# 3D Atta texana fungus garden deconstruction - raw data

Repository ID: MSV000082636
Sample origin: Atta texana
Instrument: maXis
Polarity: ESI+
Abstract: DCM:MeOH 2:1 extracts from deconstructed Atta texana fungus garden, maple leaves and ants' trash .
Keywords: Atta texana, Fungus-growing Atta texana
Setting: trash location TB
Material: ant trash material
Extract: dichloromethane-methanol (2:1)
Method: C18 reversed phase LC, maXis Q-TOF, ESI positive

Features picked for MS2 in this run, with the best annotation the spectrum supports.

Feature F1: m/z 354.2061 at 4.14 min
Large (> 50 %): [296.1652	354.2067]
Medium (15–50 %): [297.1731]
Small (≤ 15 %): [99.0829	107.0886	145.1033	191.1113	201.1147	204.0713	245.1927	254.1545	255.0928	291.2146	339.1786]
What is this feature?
Ion formula C22H28NO3+; adduct and structure open. (p = 0.96)

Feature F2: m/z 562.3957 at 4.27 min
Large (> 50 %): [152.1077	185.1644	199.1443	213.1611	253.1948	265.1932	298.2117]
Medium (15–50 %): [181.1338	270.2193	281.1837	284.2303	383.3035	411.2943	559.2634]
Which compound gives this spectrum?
C30H52N5O5+; most likely C30H51N5O5 as [M+H]+. No structure assigned. Class: Carboxylic acids and derivatives. (p = 0.91)

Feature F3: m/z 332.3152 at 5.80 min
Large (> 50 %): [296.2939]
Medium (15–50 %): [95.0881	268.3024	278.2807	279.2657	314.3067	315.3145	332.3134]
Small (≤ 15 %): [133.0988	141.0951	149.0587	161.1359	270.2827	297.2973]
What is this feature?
Ion formula C19H42NO3+; adduct and structure open. (p = 0.96)

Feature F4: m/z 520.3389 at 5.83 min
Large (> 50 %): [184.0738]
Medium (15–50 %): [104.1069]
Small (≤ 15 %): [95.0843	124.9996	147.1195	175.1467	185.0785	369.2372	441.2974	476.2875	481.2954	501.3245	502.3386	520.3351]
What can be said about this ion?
LPC 18:2, C26H50NO7P, [M+H]+; lysophosphatidylcholine by its class-specific fragments. Double-bond position and branching are not determined.

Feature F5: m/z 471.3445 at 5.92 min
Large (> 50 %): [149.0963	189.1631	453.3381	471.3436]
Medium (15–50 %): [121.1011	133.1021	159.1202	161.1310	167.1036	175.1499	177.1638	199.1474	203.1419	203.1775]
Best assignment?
Ion formula C30H47O4+; adduct and structure open. (p = 0.97)

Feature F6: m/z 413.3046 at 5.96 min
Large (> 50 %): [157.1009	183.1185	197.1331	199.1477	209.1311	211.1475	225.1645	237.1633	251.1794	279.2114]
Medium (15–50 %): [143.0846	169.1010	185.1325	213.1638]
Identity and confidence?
Ion formula C27H41O3+; adduct and structure open. Class: Steroids and steroid derivatives. (p = 0.99)

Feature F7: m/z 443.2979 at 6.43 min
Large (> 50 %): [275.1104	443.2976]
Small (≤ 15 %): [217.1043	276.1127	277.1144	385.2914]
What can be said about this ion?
C22H44NaO7+; most likely C22H44O7 as [M+Na]+. No structure assigned. (p = 0.99).
Ranked candidates for C22H44O7 [M+Na]+: 0.30 3,6,9,12,15-Pentaoxaheptacosanoicacid, CCCCCCCCCCCCOCCOCCOCCOCCOCC(=O)O; 0.06 CCCCCCCCCCCCOC(=O)COCCOCCOCCOCCO (in silico); 0.64 not listed

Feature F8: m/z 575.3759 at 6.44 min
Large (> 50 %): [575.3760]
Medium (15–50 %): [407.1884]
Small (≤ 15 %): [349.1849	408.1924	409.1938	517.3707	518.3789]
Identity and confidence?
C28H56NaO10+; most likely C28H56O10 as [M+Na]+. No structure assigned. Class: Carboxylic acids and derivatives. (p = 0.99).
Ranked candidates for C28H56O10 [M+Na]+: 0.45 CCCCCCCCCCCCOCCOCCOCCOCCOCCOCCOCCOCC(=O)O; 0.05 CCCCCCCCCCCCOC(=O)COCCOCCOCCOCCOCCOCCOCCO (in silico); 0.50 not listed

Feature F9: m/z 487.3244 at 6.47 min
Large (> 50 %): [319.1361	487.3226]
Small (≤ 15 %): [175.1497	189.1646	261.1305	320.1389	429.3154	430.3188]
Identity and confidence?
C24H48NaO8+; most likely C24H48O8 as [M+Na]+. No structure assigned. (p = 0.98).
Ranked candidates for C24H48O8 [M+Na]+: 0.12 3,6,9,12,15,18-Hexaoxatriacontanoic acid, CCCCCCCCCCCCOCCOCCOCCOCCOCCOCC(=O)O; 0.05 CCCCCCCCCCCCOC(=O)COCCOCCOCCOCCOCCO (in silico); 0.83 not listed

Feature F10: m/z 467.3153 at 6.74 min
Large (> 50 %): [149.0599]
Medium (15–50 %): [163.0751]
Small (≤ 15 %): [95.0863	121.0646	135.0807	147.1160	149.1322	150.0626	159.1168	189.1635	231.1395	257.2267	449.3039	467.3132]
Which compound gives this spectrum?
Ion formula C30H43O4+; adduct and structure open. (p = 0.99)

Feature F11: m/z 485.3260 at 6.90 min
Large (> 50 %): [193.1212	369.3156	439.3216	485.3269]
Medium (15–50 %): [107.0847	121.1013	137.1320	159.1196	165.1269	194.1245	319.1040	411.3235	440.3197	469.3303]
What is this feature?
Ion formula C30H45O5+; adduct and structure open. (p = 0.99)

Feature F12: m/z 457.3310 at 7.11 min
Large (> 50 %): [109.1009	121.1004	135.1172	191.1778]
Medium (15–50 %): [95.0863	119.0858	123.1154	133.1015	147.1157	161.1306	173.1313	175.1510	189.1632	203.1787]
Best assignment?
Ion formula C29H45O4+; adduct and structure open. (p = 0.96)

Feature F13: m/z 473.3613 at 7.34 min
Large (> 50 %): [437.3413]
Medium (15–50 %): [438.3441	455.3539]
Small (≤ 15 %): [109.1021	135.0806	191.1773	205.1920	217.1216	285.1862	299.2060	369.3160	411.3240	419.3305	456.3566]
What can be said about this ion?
C30H49O4+; most likely C30H48O4 as [M+H]+. No structure assigned. (p = 0.98)

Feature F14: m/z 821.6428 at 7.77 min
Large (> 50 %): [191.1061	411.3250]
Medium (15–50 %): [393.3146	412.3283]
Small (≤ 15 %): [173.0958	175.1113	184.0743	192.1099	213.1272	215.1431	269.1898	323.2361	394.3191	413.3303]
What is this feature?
Ion formula C56H85O4+; adduct and structure open. Class: Steroids and steroid derivatives. (p = 0.98)

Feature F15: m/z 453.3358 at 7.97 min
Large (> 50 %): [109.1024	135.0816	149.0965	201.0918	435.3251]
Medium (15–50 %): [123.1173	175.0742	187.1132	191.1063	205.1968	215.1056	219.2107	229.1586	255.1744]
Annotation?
C30H45O3+; most likely C30H44O3 as [M+H]+. No structure assigned. (p = 0.92)

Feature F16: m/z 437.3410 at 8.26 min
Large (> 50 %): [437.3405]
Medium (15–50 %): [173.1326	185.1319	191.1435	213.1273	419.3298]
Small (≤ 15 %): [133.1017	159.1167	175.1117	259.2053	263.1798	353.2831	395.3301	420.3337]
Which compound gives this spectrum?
C30H45O2+; most likely C30H44O2 as [M+H]+. No structure assigned. Class: Prenol lipids. (p = 0.80)

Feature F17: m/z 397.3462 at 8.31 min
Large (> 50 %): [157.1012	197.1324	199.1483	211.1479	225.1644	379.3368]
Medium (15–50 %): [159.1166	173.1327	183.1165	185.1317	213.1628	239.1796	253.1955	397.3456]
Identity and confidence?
Ion formula C28H45O+; adduct and structure open. Class: Steroids and steroid derivatives. (p = 1.00)

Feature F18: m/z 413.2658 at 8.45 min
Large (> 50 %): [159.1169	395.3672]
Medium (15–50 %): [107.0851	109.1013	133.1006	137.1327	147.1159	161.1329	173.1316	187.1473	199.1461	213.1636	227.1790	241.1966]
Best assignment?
C24H38NaO4+; most likely C24H38O4 as [M+Na]+. No structure assigned. (p = 0.93)

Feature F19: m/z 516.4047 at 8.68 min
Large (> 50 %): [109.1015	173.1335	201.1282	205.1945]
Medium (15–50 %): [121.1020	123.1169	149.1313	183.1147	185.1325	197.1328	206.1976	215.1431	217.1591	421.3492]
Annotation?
C32H54NO4+; most likely C32H50O4 as [M+NH4]+. No structure assigned. (p = 0.94)

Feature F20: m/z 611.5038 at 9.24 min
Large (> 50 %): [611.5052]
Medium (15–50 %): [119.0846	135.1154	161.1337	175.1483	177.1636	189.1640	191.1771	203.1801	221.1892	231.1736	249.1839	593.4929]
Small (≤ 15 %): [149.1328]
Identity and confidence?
Ion formula C40H67O4+; adduct and structure open. (p = 0.96)

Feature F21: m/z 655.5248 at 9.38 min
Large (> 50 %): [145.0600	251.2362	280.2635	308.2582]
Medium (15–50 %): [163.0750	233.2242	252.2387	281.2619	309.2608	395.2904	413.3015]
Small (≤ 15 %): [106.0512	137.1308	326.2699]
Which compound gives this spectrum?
C37H71N2O7+; most likely C37H70N2O7 as [M+H]+. No structure assigned. Class: Carboxylic acids and derivatives. (p = 0.98).
Ranked candidates for C37H70N2O7 [M+H]+: 0.49 CC(C)CCCCCCCCCCCC(=O)OC(CCCCCCCCCCCC(C)C)CC(=O)NCC(=O)NC(CO)C(=O)O; 0.05 NAGlySer 15:0/17:0, CCCCCCCCCCCCCCC(=O)OC(CCCCCCCC)CCCCCCCC(=O)NCC(=O)NC(CO)C(=O)O; 0.46 not listed

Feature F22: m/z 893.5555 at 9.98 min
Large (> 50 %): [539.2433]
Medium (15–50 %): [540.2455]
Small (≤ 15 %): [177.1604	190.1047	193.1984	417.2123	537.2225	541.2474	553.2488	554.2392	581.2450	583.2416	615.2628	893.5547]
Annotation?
Not annotated.

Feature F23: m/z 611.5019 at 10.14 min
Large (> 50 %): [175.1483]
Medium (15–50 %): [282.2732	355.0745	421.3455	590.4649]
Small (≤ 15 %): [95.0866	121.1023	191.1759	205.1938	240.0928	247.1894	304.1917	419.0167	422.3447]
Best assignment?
Ion formula C40H67O4+; adduct and structure open. (p = 0.95)
